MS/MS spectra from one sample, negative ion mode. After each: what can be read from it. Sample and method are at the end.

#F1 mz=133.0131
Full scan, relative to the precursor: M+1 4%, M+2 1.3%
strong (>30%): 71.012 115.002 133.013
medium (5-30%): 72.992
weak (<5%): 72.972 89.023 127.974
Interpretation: Composition C4H5O5-; not identified further. Observed at 8.8 min. CE 30.
Peak formulas, by exact mass: 133.013: C4H5O5- (precursor); 115.002: C4H3O4- (loss of H2O); 89.023: C3H5O3- (loss of CO2); 72.992: C2HO3- (loss of C2H4O2); 71.012: C3H3O2- (loss of CH2O3)

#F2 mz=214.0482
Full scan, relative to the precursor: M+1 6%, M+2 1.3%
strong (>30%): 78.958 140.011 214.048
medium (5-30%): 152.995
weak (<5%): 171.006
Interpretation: Composition C5H13NO6P-; not identified further. Class: Glycerophospholipids. Observed at 8.8 min. CE 30.
Peak formulas, by exact mass: 214.048: C5H13NO6P- (precursor); 152.995: C3H6O5P- (loss of C2H7NO); 140.011: C2H7NO4P- (loss of C3H6O2); 78.958: O3P-

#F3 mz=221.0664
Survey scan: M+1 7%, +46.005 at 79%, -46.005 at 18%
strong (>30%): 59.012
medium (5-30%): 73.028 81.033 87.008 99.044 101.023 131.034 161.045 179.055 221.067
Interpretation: Composition C8H13O7-; not identified further. Observed at 8.8 min. CE 30.
Peak formulas, by exact mass: 179.055: C6H11O6- (loss of C2H2O); 161.045: C6H9O5- (loss of C2H4O2); 131.034: C5H7O4- (loss of C3H6O3); 101.023: C4H5O3-; 99.044: C5H7O2-; 87.008: C3H3O3-; 81.033: C5H5O-; 73.028: C3H5O2-; 59.012: C2H3O2-

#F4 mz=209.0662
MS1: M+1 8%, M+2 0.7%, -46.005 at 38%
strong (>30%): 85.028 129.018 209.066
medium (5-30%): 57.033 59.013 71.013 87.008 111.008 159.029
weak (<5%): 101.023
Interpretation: Composition C7H13O7-; not identified further. Observed at 8.8 min. CE 30.
Peak formulas, by exact mass: 209.066: C7H13O7- (precursor); 159.029: C6H7O5- (loss of CH6O2); 129.018: C5H5O4- (loss of C2H8O3); 111.008: C5H3O3- (loss of C2H10O4); 101.023: C4H5O3-; 87.008: C3H3O3-; 85.028: C4H5O2-; 71.013: C3H3O2-; 59.013: C2H3O2-; 57.033: C3H5O-

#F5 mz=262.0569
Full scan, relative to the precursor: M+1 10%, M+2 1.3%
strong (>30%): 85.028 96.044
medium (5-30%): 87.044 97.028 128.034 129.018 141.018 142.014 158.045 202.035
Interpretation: Ion C9H12NO8-, likely [M-H]- of C9H13NO8; structure open. Observed at 8.8 min. CE 30.
Structure candidates for C9H13NO8 [M-H]-, most likely first: Ascorbalamic acid, O=C(O)C1CC(O)(C2(O)OCC(O)C2O)C(=O)N1 (0.27); O=C1NC(=O)C(C2OC(CO)C(O)C(O)C2O)O1 (0.05); something else (0.68)
Peak formulas, by exact mass: 202.035: C7H8NO6- (loss of C2H4O2); 158.045: C6H8NO4-; 142.014: C5H4NO4-; 141.018: C6H5O4-; 129.018: C5H5O4-; 128.034: C5H6NO3-; 97.028: C5H5O2-; 96.044: C5H6NO-; 87.044: C4H7O2-; 85.028: C4H5O2-

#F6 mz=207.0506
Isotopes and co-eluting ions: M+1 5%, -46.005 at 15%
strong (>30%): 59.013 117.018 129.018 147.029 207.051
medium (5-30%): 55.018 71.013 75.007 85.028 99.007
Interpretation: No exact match. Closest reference: Gluconic acid, O=C(O)C(O)C(O)C(O)C(O)CO ([M-H-H2O]- 177.0405), shifted by +30.0106 (+CH2O). Ion formula C7H11O7-. The scaffold is a hypothesis. Observed at 8.8 min. CE 30.
Peak formulas, by exact mass: 207.051: C7H11O7- (precursor); 147.029: C5H7O5- (loss of C2H4O2); 129.018: C5H5O4- (loss of C2H6O3); 117.018: C4H5O4- (loss of C3H6O3); 99.007: C4H3O3-; 85.028: C4H5O2-; 75.007: C2H3O3-; 71.013: C3H3O2-; 59.013: C2H3O2-

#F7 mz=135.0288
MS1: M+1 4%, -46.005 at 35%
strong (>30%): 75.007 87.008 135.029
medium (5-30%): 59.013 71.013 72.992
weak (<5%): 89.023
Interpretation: Threonic acid, C4H8O5, [M-H]-, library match (level 2). SMILES O=C(O)C(O)C(O)CO. Compound class: Organic oxygen compounds > Organooxygen compounds. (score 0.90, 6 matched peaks). Observed at 8.8 min. CE 30.
Peak formulas, by exact mass: 135.029: C4H7O5- (precursor); 89.023: C3H5O3- (loss of CH2O2); 87.008: C3H3O3- (loss of CH4O2); 75.007: C2H3O3- (loss of C2H4O2); 72.992: C2HO3- (loss of C2H6O2); 71.013: C3H3O2- (loss of CH2O2 + H2O); 59.013: C2H3O2- acetate or sugar cross-ring ion

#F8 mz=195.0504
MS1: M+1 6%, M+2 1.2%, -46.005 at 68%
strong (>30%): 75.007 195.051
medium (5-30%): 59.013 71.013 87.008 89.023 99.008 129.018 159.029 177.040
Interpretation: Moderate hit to Gluconic acid, O=C(O)C(O)C(O)C(O)C(O)CO; C6H12O7 as [M-H]-. The formula is firmer than the structure. Observed at 8.8 min. CE 30.
Peak formulas, by exact mass: 195.051: C6H11O7- (precursor); 177.040: C6H9O6- (loss of H2O); 159.029: C6H7O5- (loss of 2 H2O); 129.018: C5H5O4- (loss of CH6O3); 99.008: C4H3O3- (loss of C2H8O4); 89.023: C3H5O3-; 87.008: C3H3O3-; 75.007: C2H3O3-; 71.013: C3H3O2-; 59.013: C2H3O2-

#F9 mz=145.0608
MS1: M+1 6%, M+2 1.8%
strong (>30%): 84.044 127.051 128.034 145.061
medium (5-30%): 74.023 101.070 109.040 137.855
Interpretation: Putatively Glutamine (C5H10N2O3, [M-H]-): NC(CCC(=N)O)C(=O)O. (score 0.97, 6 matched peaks). Observed at 8.8 min. CE 30.
Peak formulas, by exact mass: 145.061: C5H9N2O3- (precursor); 128.034: C5H6NO3- (loss of NH3); 127.051: C5H7N2O2- (loss of H2O); 109.040: C5H5N2O- (loss of 2 H2O); 101.070: C4H9N2O- (loss of CO2); 84.044: C4H6NO- (loss of CH3NO2); 74.023: C2H4NO2- glycinate

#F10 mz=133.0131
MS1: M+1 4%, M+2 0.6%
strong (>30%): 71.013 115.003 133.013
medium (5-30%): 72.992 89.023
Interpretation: Composition C4H5O5-; not identified further. Observed at 8.8 min. CE 30.
Peak formulas, by exact mass: 133.013: C4H5O5- (precursor); 115.003: C4H3O4- (loss of H2O); 89.023: C3H5O3- (loss of CO2); 72.992: C2HO3- (loss of C2H4O2); 71.013: C3H3O2- (loss of CH2O3)

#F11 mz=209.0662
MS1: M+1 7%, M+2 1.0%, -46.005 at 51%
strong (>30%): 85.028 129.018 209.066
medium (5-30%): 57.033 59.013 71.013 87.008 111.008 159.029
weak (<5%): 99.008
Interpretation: Composition C7H13O7-; not identified further. Observed at 8.9 min. CE 30.
Peak formulas, by exact mass: 209.066: C7H13O7- (precursor); 159.029: C6H7O5- (loss of CH6O2); 129.018: C5H5O4- (loss of C2H8O3); 111.008: C5H3O3- (loss of C2H10O4); 99.008: C4H3O3-; 87.008: C3H3O3-; 85.028: C4H5O2-; 71.013: C3H3O2-; 59.013: C2H3O2-; 57.033: C3H5O-

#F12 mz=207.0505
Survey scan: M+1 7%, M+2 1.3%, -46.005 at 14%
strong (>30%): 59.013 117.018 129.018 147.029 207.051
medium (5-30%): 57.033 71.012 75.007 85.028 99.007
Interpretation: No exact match. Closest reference: Ribono-1,4-lactone, O=C1OC(CO)C(O)C1O ([M+HCOO]- 193.0354), shifted by +14.0157 (+CH2). Likely C6H10O5, observed as [M+HCOO]-. The scaffold is a hypothesis. Observed at 8.9 min. CE 30.
Peak formulas, by exact mass: 207.051: C7H11O7- (precursor); 147.029: C5H7O5- (loss of C2H4O2); 129.018: C5H5O4- (loss of C2H6O3); 99.007: C4H3O3-; 85.028: C4H5O2-; 75.007: C2H3O3-; 71.012: C3H3O2-; 59.013: C2H3O2-; 57.033: C3H5O-

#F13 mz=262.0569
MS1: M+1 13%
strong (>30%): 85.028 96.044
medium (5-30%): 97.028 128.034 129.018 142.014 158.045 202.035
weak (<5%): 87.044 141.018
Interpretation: Ion C9H12NO8-, likely [M-H]- of C9H13NO8; structure open. Observed at 8.9 min. CE 30.
Structure candidates for C9H13NO8 [M-H]-, most likely first: Ascorbalamic acid, O=C(O)C1CC(O)(C2(O)OCC(O)C2O)C(=O)N1 (0.27); O=C1NC(=O)C(C2OC(CO)C(O)C(O)C2O)O1 (0.05); something else (0.68)
Peak formulas, by exact mass: 202.035: C7H8NO6- (loss of C2H4O2); 158.045: C6H8NO4-; 142.014: C5H4NO4-; 141.018: C6H5O4-; 129.018: C5H5O4-; 128.034: C5H6NO3-; 97.028: C5H5O2-; 96.044: C5H6NO-; 87.044: C4H7O2-; 85.028: C4H5O2-

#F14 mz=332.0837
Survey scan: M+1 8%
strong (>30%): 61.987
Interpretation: Composition C9H18NO12-; not identified further. Observed at 8.9 min. CE 30.

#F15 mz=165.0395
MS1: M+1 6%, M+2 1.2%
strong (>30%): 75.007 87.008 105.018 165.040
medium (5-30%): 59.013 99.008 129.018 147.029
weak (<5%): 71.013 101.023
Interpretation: Composition C5H9O6-; not identified further. Class: Organooxygen compounds. Observed at 8.9 min. CE 30.
Peak formulas, by exact mass: 165.040: C5H9O6- (precursor); 147.029: C5H7O5- (loss of H2O); 129.018: C5H5O4- (loss of 2 H2O); 105.018: C3H5O4- (loss of C2H4O2); 101.023: C4H5O3- (loss of CH2O2 + H2O); 99.008: C4H3O3- (loss of CH6O3); 87.008: C3H3O3- (loss of C2H6O3); 75.007: C2H3O3- (loss of C3H6O3); 71.013: C3H3O2- (loss of C2H6O4); 59.013: C2H3O2-

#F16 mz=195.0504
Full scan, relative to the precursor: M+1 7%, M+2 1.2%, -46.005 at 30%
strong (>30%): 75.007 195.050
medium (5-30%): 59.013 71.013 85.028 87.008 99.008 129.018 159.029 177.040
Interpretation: Level 3: C6H12O7 | [M-H]- | Gluconic acid or isomer | O=C(O)C(O)C(O)C(O)C(O)CO. Compound class: Organooxygen compounds. Observed at 8.9 min. CE 30.
Peak formulas, by exact mass: 195.050: C6H11O7- (precursor); 177.040: C6H9O6- (loss of H2O); 159.029: C6H7O5- (loss of 2 H2O); 129.018: C5H5O4- (loss of CH6O3); 99.008: C4H3O3- (loss of C2H8O4); 87.008: C3H3O3-; 85.028: C4H5O2-; 75.007: C2H3O3-; 71.013: C3H3O2-; 59.013: C2H3O2-

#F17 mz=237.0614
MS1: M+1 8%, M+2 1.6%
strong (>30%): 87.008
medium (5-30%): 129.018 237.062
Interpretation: Composition C8H13O8-; not identified further. Possibly formed in the source. Observed at 8.9 min. CE 30.
Peak formulas, by exact mass: 237.062: C8H13O8- (precursor); 129.018: C5H5O4-; 87.008: C3H3O3-

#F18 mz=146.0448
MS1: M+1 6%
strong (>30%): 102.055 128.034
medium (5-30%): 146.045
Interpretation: Composition C5H8NO4-; not identified further. Class: Carboxylic acids and derivatives. Observed at 8.9 min. CE 30.
Peak formulas, by exact mass: 146.045: C5H8NO4- (precursor); 128.034: C5H6NO3- (loss of H2O); 102.055: C4H8NO2- (loss of CO2)

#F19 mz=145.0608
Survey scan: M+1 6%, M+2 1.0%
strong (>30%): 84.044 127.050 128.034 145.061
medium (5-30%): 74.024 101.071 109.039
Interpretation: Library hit: Glutamine; C5H10N2O3; [M-H]-; N=C(O)CCC(N)C(=O)O. (Organic acids and derivatives / Carboxylic acids and derivatives). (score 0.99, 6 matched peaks). Observed at 8.9 min. CE 30.
Peak formulas, by exact mass: 145.061: C5H9N2O3- (precursor); 128.034: C5H6NO3- (loss of NH3); 127.050: C5H7N2O2- (loss of H2O); 109.039: C5H5N2O- (loss of 2 H2O); 101.071: C4H9N2O- (loss of CO2); 84.044: C4H6NO- (loss of CH3NO2); 74.024: C2H4NO2- glycinate

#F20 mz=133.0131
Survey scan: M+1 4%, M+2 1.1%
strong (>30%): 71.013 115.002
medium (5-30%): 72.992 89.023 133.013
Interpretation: Composition C4H5O5-; not identified further. Observed at 8.9 min. CE 30.
Peak formulas, by exact mass: 133.013: C4H5O5- (precursor); 115.002: C4H3O4- (loss of H2O); 89.023: C3H5O3- (loss of CO2); 72.992: C2HO3- (loss of C2H4O2); 71.013: C3H3O2- (loss of CH2O3)

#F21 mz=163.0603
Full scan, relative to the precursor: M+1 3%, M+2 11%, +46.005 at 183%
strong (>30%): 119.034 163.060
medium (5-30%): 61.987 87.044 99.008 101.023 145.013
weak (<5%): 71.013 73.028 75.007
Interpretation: Best ion formula, uncertain: C6H11O5-. Observed at 8.9 min. CE 30.
Peak formulas, by exact mass: 163.060: C6H11O5- (precursor); 119.034: C4H7O4- (loss of C2H4O); 101.023: C4H5O3- (loss of C2H6O2); 99.008: C4H3O3- (loss of C2H8O2); 87.044: C4H7O2- (loss of C2H4O3); 73.028: C3H5O2- (loss of C3H6O3); 71.013: C3H3O2- (loss of C3H8O3)

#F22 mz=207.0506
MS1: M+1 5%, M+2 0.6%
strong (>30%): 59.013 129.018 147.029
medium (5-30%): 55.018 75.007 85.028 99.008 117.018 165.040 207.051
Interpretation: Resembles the [M+HCOO]- spectrum of Ribono-1,4-lactone (O=C1OC(CO)C(O)C1O, m/z 193.0354); the precursor differs by +CH2. Formula C6H10O5, [M+HCOO]-. Treat the relationship as a lead only. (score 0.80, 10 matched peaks). Observed at 8.9 min. CE 30.
Peak formulas, by exact mass: 207.051: C7H11O7- (precursor); 147.029: C5H7O5- (loss of C2H4O2); 129.018: C5H5O4- (loss of C2H6O3); 99.008: C4H3O3-; 85.028: C4H5O2-; 75.007: C2H3O3-; 59.013: C2H3O2-

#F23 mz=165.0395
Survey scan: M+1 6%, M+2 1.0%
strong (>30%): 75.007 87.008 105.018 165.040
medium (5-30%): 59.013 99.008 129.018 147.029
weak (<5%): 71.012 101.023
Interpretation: Composition C5H9O6-; not identified further. Class: Organooxygen compounds. Observed at 8.9 min. CE 30.
Peak formulas, by exact mass: 165.040: C5H9O6- (precursor); 147.029: C5H7O5- (loss of H2O); 129.018: C5H5O4- (loss of 2 H2O); 105.018: C3H5O4- (loss of C2H4O2); 101.023: C4H5O3- (loss of CH2O2 + H2O); 99.008: C4H3O3- (loss of CH6O3); 87.008: C3H3O3- (loss of C2H6O3); 75.007: C2H3O3- (loss of C3H6O3); 71.012: C3H3O2- (loss of C2H6O4); 59.013: C2H3O2-

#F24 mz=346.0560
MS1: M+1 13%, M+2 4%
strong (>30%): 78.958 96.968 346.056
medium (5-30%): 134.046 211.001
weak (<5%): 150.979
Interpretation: Level 2: adenosine 5'-monophosphate | C10H14N5O7P | [M-H]- | Nc1ncnc2c1ncn2C1OC(COP(=O)(O)O)C(O)C1O The isomer 3'-AMP (Nc1ncnc2c1ncn2C1OC(CO)C(OP(=O)(O)O)C1O) fits about as well. Class: Nucleosides, nucleotides, and analogues > Purine nucleotides. Observed at 8.9 min. CE 30.
Peak formulas, by exact mass: 346.056: C10H13N5O7P- (precursor); 134.046: C5H4N5-; 96.968: H2O4P-; 78.958: O3P-

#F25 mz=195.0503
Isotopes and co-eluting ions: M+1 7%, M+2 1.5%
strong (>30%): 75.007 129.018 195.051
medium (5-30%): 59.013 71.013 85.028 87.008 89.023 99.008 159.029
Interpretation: Level 3: C6H12O7 | [M-H]- | Gluconic acid or isomer | O=C(O)C(O)C(O)C(O)C(O)CO. (Organic oxygen compounds > Organooxygen compounds). Observed at 8.9 min. CE 30.
Peak formulas, by exact mass: 195.051: C6H11O7- (precursor); 159.029: C6H7O5- (loss of 2 H2O); 129.018: C5H5O4- (loss of CH6O3); 99.008: C4H3O3- (loss of C2H8O4); 89.023: C3H5O3-; 87.008: C3H3O3-; 85.028: C4H5O2-; 75.007: C2H3O3-; 71.013: C3H3O2-; 59.013: C2H3O2-

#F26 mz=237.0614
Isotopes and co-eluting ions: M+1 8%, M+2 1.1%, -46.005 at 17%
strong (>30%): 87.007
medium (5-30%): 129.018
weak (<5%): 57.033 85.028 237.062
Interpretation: Composition C8H13O8-; not identified further. Possibly formed in the source. Observed at 8.9 min. CE 30.
Peak formulas, by exact mass: 237.062: C8H13O8- (precursor); 129.018: C5H5O4-; 87.007: C3H3O3-

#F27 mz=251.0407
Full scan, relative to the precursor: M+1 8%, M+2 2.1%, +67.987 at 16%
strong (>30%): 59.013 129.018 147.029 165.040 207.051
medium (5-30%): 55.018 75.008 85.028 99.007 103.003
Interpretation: Ion C8H11O9-, likely [M-H]- of C8H12O9; structure open. Observed at 9.0 min. CE 30.
Peak formulas, by exact mass: 207.051: C7H11O7- (loss of CO2); 165.040: C5H9O6- (loss of C3H2O3); 147.029: C5H7O5-; 129.018: C5H5O4-; 103.003: C3H3O4-; 99.007: C4H3O3-; 85.028: C4H5O2-; 75.008: C2H3O3-; 59.013: C2H3O2-; 55.018: C3H3O-

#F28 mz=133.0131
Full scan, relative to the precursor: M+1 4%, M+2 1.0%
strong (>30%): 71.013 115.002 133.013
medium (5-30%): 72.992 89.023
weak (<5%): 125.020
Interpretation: Composition C4H5O5-; not identified further. Observed at 9.0 min. CE 30.
Peak formulas, by exact mass: 133.013: C4H5O5- (precursor); 115.002: C4H3O4- (loss of H2O); 89.023: C3H5O3- (loss of CO2); 72.992: C2HO3- (loss of C2H4O2); 71.013: C3H3O2- (loss of CH2O3)

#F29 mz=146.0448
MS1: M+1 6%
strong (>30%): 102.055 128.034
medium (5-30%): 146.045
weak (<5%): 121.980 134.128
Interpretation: Composition C5H8NO4-; not identified further. Observed at 9.0 min. CE 30.
Peak formulas, by exact mass: 146.045: C5H8NO4- (precursor); 128.034: C5H6NO3- (loss of H2O); 102.055: C4H8NO2- (loss of CO2)

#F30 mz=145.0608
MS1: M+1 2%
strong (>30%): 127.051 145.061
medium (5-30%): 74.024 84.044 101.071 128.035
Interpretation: C5H10N2O3, seen as [M-H]-. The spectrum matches Glutamine, N=C(O)CCC(N)C(=O)O (MSI level 2). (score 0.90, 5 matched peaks). Observed at 9.0 min. CE 30.
Peak formulas, by exact mass: 145.061: C5H9N2O3- (precursor); 128.035: C5H6NO3- (loss of NH3); 127.051: C5H7N2O2- (loss of H2O); 101.071: C4H9N2O- (loss of CO2); 84.044: C4H6NO- (loss of CH3NO2); 74.024: C2H4NO2- glycinate

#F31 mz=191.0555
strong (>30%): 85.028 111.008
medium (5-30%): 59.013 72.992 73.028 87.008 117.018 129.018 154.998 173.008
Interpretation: Composition C7H11O6-; not identified further. Observed at 9.0 min. CE 30.
Peak formulas, by exact mass: 129.018: C5H5O4- (loss of C2H6O2); 117.018: C4H5O4- (loss of C3H6O2); 111.008: C5H3O3- (loss of C2H8O3); 87.008: C3H3O3-; 85.028: C4H5O2-; 73.028: C3H5O2-; 72.992: C2HO3-; 59.013: C2H3O2-

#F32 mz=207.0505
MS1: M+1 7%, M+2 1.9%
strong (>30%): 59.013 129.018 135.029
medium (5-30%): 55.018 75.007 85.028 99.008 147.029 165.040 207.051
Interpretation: Level 3: related to the [M+HCOO]- ion of Ribono-1,4-lactone, O=C1OC(CO)C(O)C1O, with +CH2 (+14.0157 Da). Ion C7H11O7-, neutral C6H10O5. The scaffold is a hypothesis. Co-elutes with F27, which gives this ion as a fragment: possibly formed in the source. Observed at 9.0 min. CE 30.
Peak formulas, by exact mass: 207.051: C7H11O7- (precursor); 147.029: C5H7O5- (loss of C2H4O2); 129.018: C5H5O4- (loss of C2H6O3); 99.008: C4H3O3-; 85.028: C4H5O2-; 75.007: C2H3O3-; 59.013: C2H3O2-

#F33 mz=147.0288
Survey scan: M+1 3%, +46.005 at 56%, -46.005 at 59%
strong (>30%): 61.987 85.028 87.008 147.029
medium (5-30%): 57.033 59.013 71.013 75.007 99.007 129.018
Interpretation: Composition C5H7O5-; not identified further. Observed at 9.0 min. CE 30.
Peak formulas, by exact mass: 147.029: C5H7O5- (precursor); 129.018: C5H5O4- (loss of H2O); 99.007: C4H3O3- (loss of CH4O2); 87.008: C3H3O3- (loss of C2H4O2); 85.028: C4H5O2- (loss of CH2O3); 75.007: C2H3O3- (loss of C3H4O2); 71.013: C3H3O2- (loss of C2H4O3); 59.013: C2H3O2- (loss of C3H4O3); 57.033: C3H5O- (loss of C2H2O4)

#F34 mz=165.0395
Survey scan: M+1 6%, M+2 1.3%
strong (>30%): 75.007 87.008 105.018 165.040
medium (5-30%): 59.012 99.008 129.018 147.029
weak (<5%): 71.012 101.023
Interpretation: Composition C5H9O6-; not identified further. Class: Organooxygen compounds. Observed at 9.0 min. CE 30.
Peak formulas, by exact mass: 165.040: C5H9O6- (precursor); 147.029: C5H7O5- (loss of H2O); 129.018: C5H5O4- (loss of 2 H2O); 105.018: C3H5O4- (loss of C2H4O2); 101.023: C4H5O3- (loss of CH2O2 + H2O); 99.008: C4H3O3- (loss of CH6O3); 87.008: C3H3O3- (loss of C2H6O3); 75.007: C2H3O3- (loss of C3H6O3); 71.012: C3H3O2- (loss of C2H6O4); 59.012: C2H3O2-

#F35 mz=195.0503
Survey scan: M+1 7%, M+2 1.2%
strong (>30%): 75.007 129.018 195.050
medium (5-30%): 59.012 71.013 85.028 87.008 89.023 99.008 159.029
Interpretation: Level 3: C6H12O7 | [M-H]- | Gluconic acid or isomer | OC(CO)C(O)C(O)C(O)C(=O)O. Observed at 9.0 min. CE 30.
Peak formulas, by exact mass: 195.050: C6H11O7- (precursor); 159.029: C6H7O5- (loss of 2 H2O); 129.018: C5H5O4- (loss of CH6O3); 99.008: C4H3O3- (loss of C2H8O4); 89.023: C3H5O3-; 87.008: C3H3O3-; 85.028: C4H5O2-; 75.007: C2H3O3-; 71.013: C3H3O2-; 59.012: C2H3O2-

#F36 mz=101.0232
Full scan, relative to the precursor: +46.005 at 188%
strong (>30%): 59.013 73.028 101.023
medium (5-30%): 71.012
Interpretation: Composition C4H5O3-; not identified further. Observed at 9.0 min. CE 30.
Peak formulas, by exact mass: 101.023: C4H5O3- (precursor); 73.028: C3H5O2- (loss of CO); 71.012: C3H3O2- (loss of CH2O); 59.013: C2H3O2- (loss of C2H2O)

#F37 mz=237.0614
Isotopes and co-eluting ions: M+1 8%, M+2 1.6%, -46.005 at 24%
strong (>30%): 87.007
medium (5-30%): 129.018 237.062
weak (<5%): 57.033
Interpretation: Composition C8H13O8-; not identified further. Possibly formed in the source. Observed at 9.0 min. CE 30.
Peak formulas, by exact mass: 237.062: C8H13O8- (precursor); 129.018: C5H5O4-; 87.007: C3H3O3-

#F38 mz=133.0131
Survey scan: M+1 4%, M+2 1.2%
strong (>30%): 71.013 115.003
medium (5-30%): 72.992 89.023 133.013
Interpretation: Composition C4H5O5-; not identified further. Observed at 9.0 min. CE 30.
Peak formulas, by exact mass: 133.013: C4H5O5- (precursor); 115.003: C4H3O4- (loss of H2O); 89.023: C3H5O3- (loss of CO2); 72.992: C2HO3- (loss of C2H4O2); 71.013: C3H3O2- (loss of CH2O3)

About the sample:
Organism: Arabidopsis thaliana
Acquired on: Thermo Q Exactive HF hybrid Orbitrap
Sample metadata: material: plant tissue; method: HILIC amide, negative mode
Dataset: Arabidopsis Nit1 knockout metabolomics
